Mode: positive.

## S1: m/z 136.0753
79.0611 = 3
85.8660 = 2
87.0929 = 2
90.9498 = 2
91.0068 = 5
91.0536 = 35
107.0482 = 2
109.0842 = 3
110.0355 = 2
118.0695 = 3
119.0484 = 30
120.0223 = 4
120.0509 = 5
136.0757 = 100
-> The ion is C8H10NO+. May be an in-source fragment. (p = 0.91). Observed at 0.5 min.
Peaks: 136.0757: C8H10NO+ (precursor); 119.0484: C8H7O+ (NH3 lost); 107.0482: C7H7O+ (CH3N lost); 91.0536: C7H7+ (CH3NO lost)

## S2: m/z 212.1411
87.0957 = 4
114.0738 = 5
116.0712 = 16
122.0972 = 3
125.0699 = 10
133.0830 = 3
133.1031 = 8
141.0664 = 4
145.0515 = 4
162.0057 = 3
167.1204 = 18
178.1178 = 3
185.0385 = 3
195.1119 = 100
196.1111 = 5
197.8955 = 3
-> Unknown. Observed at 0.7 min.

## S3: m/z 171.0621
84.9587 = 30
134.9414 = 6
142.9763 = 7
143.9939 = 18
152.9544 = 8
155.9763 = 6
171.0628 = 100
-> Unknown. Observed at 0.9 min.

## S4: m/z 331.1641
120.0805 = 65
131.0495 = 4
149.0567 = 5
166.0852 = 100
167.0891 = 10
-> Ion formula probably C18H23N2O4+. This ion alone may not settle the call. (p = 0.52). Observed at 1.3 min.
Peaks: 166.0852: C9H12NO2+ (C9H11NO2 lost); 131.0495: C9H7O+; 120.0805: C8H10N+

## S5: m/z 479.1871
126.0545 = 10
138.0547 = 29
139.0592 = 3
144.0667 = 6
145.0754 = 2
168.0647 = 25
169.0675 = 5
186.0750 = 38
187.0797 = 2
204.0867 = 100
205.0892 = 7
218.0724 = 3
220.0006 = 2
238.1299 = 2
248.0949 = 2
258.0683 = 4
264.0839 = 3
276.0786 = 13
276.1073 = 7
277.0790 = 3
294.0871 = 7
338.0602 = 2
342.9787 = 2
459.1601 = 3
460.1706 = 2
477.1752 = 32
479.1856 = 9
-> The ion is C19H31N2O12+. Likely class: Organooxygen compounds. (p = 1.00). Observed at 2.0 min.
Structure candidates for C19H32N2O13 [M+H-H2O]+, most likely first: (NAG)(NAM)-None, CC(=O)NC1C(OC2C(CO)OC(O)C(NC(C)=O)C2OC(C)C(=O)O)OC(CO)C(O)C1O: 42%; beta-MurNAc-(1->4)-GlcpNAc, CC(=O)NC1C(O)OC(CO)C(OC2OC(CO)C(O)C(OC(C)C(=O)O)C2NC(C)=O)C1O: 4%; something else: 54%
Peaks: 479.1856: C19H31N2O12+ (precursor); 276.1073: C11H18NO7+; 204.0867: C8H14NO5+; 186.0750: C8H12NO4+; 168.0647: C8H10NO3+; 138.0547: C7H8NO2+; 126.0545: C6H8NO2+

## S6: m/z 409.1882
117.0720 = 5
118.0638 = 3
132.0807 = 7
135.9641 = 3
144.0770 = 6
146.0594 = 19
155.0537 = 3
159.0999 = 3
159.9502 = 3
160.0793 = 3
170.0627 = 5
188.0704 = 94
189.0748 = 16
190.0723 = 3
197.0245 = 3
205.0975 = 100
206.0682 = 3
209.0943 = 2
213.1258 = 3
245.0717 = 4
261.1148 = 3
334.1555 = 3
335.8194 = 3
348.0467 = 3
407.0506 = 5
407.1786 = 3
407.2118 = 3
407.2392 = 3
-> The ion is C22H25N4O4+. Likely class: Indoles and derivatives. (p = 0.99). Observed at 2.3 min.
Peaks: 205.0975: C11H13N2O2+; 188.0704: C11H10NO2+; 146.0594: C9H8NO+; 144.0770: C5H10N3O2+; 132.0807: C9H10N+

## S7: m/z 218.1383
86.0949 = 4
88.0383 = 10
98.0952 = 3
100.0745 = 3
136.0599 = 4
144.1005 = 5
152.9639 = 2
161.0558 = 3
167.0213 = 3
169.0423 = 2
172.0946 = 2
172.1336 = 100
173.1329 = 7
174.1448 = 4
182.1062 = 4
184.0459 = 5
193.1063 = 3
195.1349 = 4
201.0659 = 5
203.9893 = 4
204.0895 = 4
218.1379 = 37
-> The ion is C10H20NO4+. (p = 0.98). Observed at 2.3 min.
Peaks: 218.1379: C10H20NO4+ (precursor); 172.1336: C9H18NO2+ (CH2O2 lost); 136.0599: C4H10NO4+ (C6H10 lost); 88.0383: C3H6NO2+ (C7H14O2 lost)

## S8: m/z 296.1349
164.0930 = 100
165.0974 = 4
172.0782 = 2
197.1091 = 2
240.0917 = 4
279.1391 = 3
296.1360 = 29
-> Ion C12H18N5O4+, likely [M+H]+ of C12H17N5O4; structure open. Likely class: Purine nucleosides. (p = 0.95). Observed at 2.3 min.
Structure candidates for C12H17N5O4 [M+H]+, most likely first: N6,N6-Dimethyladenosine, CN(C)c1ncnc2c1ncn2C1OC(CO)C(O)C1O: 22%; n6-ethyladenosine, CCNc1ncnc2c1ncn2C1OC(CO)C(O)C1O: 4%; 2-[6-(dimethylamino)purin-9-yl]oxane-3,4,5-triol, CN(C)c1ncnc2c1ncn2C1OCC(O)C(O)C1O: 3%; something else: 71%
Peaks: 296.1360: C12H18N5O4+ (precursor); 164.0930: C7H10N5+ (C5H8O4 lost)

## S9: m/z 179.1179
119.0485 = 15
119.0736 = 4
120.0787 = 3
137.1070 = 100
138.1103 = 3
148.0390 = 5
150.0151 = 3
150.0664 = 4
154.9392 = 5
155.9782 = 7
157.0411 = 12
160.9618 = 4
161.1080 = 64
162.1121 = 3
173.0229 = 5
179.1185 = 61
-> The ion is C10H15N2O+. Likely class: Benzene and substituted derivatives. (p = 1.00). Observed at 2.5 min.
Peaks: 179.1185: C10H15N2O+ (precursor); 161.1080: C10H13N2+ (H2O lost); 137.1070: C8H13N2+ (C2H2O lost); 119.0485: C8H7O+ (C2H8N2 lost)

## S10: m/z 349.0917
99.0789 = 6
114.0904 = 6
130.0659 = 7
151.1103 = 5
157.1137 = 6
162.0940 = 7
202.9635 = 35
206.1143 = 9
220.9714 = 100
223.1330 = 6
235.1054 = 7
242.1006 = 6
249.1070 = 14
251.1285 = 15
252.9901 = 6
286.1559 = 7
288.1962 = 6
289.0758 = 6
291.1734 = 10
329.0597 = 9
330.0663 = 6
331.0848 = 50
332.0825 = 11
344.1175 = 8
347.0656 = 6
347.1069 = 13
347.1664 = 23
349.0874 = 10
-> Unknown. Observed at 2.7 min.

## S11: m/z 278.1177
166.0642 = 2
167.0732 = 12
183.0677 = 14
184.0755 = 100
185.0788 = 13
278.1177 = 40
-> Formula C18H15NO2 ([M+H]+), rings plus double bonds: 12. No structure assigned. Observed at 2.8 min.
Peaks: 278.1177: C18H16NO2+ (precursor); 184.0755: C12H10NO+ (C6H6O lost); 183.0677: C12H9NO+•; 167.0732: C12H9N+•

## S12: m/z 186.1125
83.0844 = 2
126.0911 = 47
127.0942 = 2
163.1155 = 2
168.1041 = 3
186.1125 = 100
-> Ion C9H16NO3+, likely [M+H]+ of C9H15NO3; structure open. (p = 0.94). Observed at 2.9 min.
Peaks: 186.1125: C9H16NO3+ (precursor); 126.0911: C7H12NO+ (C2H4O2 lost)

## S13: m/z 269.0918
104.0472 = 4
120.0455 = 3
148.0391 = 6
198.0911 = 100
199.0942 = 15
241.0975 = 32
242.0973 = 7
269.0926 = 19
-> [M+H]+ of C15H12N2O3: 5-(4-Hydroxyphenyl)-5-phenylhydantoin, O=C1NC(=O)C(c2ccccc2)(c2ccc(O)cc2)N1, or an isomer much like it. Likely class: Azolidines. (p = 0.97). Observed at 3.4 min.
Structure candidates for C15H12N2O3 [M+H]+, most likely first: 5-(4-Hydroxyphenyl)-5-phenylhydantoin, O=C1NC(=O)C(c2ccccc2)(c2ccc(O)cc2)N1: 43%; 3'-HPPH, O=C1NC(=O)C(c2ccccc2)(c2cccc(O)c2)N1: 7%; something else: 50%
Peaks: 269.0926: C15H13N2O3+ (precursor); 241.0975: C14H13N2O2+ (CO lost); 198.0911: C13H12NO+ (C2HNO2 lost); 148.0391: C8H6NO2+ (C7H7NO lost)

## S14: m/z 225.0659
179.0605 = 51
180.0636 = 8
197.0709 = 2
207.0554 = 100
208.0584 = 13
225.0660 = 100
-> The ion is C13H9N2O2+. Likely class: Diazanaphthalenes. (p = 1.00). Observed at 4.1 min.
Peaks: 225.0660: C13H9N2O2+ (precursor); 207.0554: C13H7N2O+ (H2O lost); 179.0605: C12H7N2+ (CH2O2 lost)

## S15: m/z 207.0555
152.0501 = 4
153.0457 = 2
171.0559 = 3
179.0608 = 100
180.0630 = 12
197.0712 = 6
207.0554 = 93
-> The ion is C13H7N2O+. (p = 1.00). Observed at 4.2 min.
Peaks: 207.0554: C13H7N2O+ (precursor); 179.0608: C12H7N2+ (CO lost); 152.0501: C11H6N+ (C2HNO lost)

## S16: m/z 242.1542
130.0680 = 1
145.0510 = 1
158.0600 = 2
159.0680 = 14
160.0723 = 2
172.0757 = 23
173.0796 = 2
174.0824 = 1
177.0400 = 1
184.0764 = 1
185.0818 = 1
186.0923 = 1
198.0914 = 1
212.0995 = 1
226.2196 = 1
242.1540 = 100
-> The ion is C16H20NO+. Likely class: Quinolines and derivatives. (p = 1.00). Observed at 4.4 min.
Peaks: 242.1540: C16H20NO+ (precursor); 198.0914: C13H12NO+ (C3H8 lost); 184.0764: C12H10NO+ (C4H10 lost); 172.0757: C11H10NO+ (C5H10 lost); 159.0680: C10H9NO+•; 158.0600: C10H8NO+ (C6H12 lost)

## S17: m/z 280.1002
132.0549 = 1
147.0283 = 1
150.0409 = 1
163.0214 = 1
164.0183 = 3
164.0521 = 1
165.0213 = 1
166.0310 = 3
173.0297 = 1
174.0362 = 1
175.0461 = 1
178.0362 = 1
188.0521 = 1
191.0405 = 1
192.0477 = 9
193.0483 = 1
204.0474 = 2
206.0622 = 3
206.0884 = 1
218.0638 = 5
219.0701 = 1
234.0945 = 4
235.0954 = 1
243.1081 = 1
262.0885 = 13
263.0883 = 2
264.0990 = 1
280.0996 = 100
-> The ion is C14H18NO3S+. (p = 0.99). Observed at 4.5 min.
Peaks: 280.0996: C14H18NO3S+ (precursor); 262.0885: C14H16NO2S+ (H2O lost); 234.0945: C13H16NOS+ (CH2O2 lost); 218.0638: C12H12NOS+ (C2H6O2 lost); 204.0474: C11H10NOS+ (C3H8O2 lost); 192.0477: C10H10NOS+ (C4H8O2 lost); 188.0521: C11H10NS+ (C3H8O3 lost); 174.0362: C10H8NS+ (C4H10O3 lost); 166.0310: C8H8NOS+ (C6H10O2 lost); 164.0521: C9H10NS+ (C5H8O3 lost); 163.0214: C9H7OS+ (C5H11NO2 lost)

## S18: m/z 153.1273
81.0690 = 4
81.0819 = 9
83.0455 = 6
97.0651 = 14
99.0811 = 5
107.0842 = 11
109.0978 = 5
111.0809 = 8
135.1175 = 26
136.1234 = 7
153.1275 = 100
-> Ion C10H17O+, likely [M+H]+ of C10H16O; structure open. (p = 0.95). Observed at 4.5 min.
Structure candidates for C10H16O [M+H]+, most likely first: Pulegone, CC(C)=C1CCC(C)CC1=O: 41%; dihydrocarvone, C=C(C)C1CCC(C)C(=O)C1: 8%; 5-Isopropenyl-2-methyl-2-vinyltetrahydrofuran, C=CC1(C)CCC(C(=C)C)O1: 5%; something else: 46%
Peaks: 153.1275: C10H17O+ (precursor); 135.1175: C10H15+ (H2O lost); 111.0809: C7H11O+ (C3H6 lost); 99.0811: C6H11O+ (C4H6 lost); 97.0651: C6H9O+ (C4H8 lost); 81.0690: C6H9+ (C4H8O lost)

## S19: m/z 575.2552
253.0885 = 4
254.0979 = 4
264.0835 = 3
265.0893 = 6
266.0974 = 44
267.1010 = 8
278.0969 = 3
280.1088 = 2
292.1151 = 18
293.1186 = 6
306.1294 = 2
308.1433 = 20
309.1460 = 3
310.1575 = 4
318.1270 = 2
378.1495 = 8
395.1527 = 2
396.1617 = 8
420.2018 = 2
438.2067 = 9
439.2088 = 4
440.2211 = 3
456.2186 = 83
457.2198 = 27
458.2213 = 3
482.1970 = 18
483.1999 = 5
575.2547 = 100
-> Ion C33H36FN2O6+, likely [M+H]+ of C33H35FN2O6; structure open. Likely class: Pyrroles. (p = 0.99). Observed at 4.7 min.
Peaks: 575.2547: C33H36FN2O6+ (precursor); 456.2186: C26H31FNO5+ (C7H5NO lost); 266.0974: C17H13FNO+; 254.0979: C16H13FNO+

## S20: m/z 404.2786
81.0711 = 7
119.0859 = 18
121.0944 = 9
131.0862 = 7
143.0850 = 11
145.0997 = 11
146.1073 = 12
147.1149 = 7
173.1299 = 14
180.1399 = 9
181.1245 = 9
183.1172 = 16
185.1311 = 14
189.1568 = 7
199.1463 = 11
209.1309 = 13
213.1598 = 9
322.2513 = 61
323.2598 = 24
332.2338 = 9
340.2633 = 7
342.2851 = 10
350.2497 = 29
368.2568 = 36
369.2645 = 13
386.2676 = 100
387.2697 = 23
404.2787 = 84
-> The ion is C24H38NO4+. Likely class: Steroids and steroid derivatives. (p = 1.00). Observed at 5.1 min.
Peaks: 404.2787: C24H38NO4+ (precursor); 386.2676: C24H36NO3+ (H2O lost); 368.2568: C24H34NO2+ (2 H2O lost); 340.2633: C23H34NO+ (CH2O2 + H2O lost); 323.2598: C23H33N+•; 183.1172: C14H15+; 143.0850: C11H11+; 131.0862: C10H11+; 119.0859: C9H11+

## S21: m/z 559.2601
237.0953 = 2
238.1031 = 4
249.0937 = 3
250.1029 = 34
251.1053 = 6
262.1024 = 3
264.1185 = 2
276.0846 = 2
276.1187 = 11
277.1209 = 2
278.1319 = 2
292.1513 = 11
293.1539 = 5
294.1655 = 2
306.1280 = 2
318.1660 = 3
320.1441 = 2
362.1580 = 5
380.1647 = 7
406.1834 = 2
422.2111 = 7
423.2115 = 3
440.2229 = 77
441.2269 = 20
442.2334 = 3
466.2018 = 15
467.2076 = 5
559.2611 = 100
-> Ion C33H36FN2O5+, likely [M+H]+ of C33H35FN2O5; structure open. (p = 0.99). Observed at 5.4 min.
Peaks: 559.2611: C33H36FN2O5+ (precursor); 276.1187: C19H15FN+; 250.1029: C17H13FN+; 238.1031: C16H13FN+

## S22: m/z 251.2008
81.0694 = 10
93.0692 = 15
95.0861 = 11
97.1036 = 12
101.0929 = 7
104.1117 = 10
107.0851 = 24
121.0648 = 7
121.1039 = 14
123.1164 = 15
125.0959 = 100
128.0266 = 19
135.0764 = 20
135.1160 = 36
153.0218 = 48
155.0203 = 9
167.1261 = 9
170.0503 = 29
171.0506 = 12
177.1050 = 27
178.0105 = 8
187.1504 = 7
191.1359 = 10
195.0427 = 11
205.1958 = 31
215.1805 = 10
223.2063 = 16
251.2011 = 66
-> The ion is C16H27O2+. (p = 0.99). Observed at 5.8 min.
Structure candidates for C16H26O2 [M+H]+, most likely first: Sclareolide, CC1(C)CCCC2(C)C1CCC1(C)OC(=O)CC12: 11%; C=CC1(C)CCC(C)(C(C)C(=O)CC=C(C)C)O1: 6%; caryophyllene formate, CC12CCCC(OC=O)(C1)C1CC(C)(C)C1CC2: 5%; something else: 78%
Peaks: 251.2011: C16H27O2+ (precursor); 223.2063: C15H27O+ (CO lost); 205.1958: C15H25+ (CH2O2 lost); 135.1160: C10H15+ (C6H12O2 lost); 125.0959: C8H13O+ (C8H14O lost); 123.1164: C9H15+ (C7H12O2 lost); 121.0648: C8H9O+ (C8H18O lost); 107.0851: C8H11+ (C8H16O2 lost); 95.0861: C7H11+ (C9H16O2 lost); 93.0692: C7H9+ (C9H18O2 lost); 81.0694: C6H9+ (C10H18O2 lost)

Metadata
Source: Homo sapiens
Instrument: maXis
Study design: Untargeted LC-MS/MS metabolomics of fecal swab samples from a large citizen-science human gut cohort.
Clinical group: unhealthy (not otherwise specified)
Extract: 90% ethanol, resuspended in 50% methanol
Material: feces
Project: AmericanGut3K dataset
Keywords: Fecal
